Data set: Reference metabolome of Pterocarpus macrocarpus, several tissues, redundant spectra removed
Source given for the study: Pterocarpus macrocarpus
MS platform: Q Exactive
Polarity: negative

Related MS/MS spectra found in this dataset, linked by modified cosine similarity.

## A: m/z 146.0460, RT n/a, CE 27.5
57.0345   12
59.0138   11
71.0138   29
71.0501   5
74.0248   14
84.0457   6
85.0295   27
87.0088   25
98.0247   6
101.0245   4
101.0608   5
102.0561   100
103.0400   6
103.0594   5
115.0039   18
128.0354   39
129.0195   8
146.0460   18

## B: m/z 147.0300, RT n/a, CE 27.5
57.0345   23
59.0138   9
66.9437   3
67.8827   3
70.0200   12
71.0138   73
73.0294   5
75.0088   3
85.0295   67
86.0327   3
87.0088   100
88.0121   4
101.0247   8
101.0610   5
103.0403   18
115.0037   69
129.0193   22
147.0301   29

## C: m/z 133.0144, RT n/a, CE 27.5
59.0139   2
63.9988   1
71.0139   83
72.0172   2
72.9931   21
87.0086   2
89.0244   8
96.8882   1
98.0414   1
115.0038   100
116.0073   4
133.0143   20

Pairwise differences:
B = A +O -HN (0.9840)
B = C +CH2 (14.0156)

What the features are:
A: Formula C5H9NO4, ion [M-H]-. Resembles glutamic acid (NC(CCC(=O)O)C(=O)O) but not peak for peak; possibly an isomer. Alternative with the same formula: N-methyl-d-aspartic acid (CNC(CC(=O)O)C(=O)O). Belongs to Carboxylic acids and derivatives.
B: Composition C5H7O5-; not identified further. Class: Fatty Acyls.
C: Composition C4H5O5-; not identified further. Class: Hydroxy acids and derivatives.
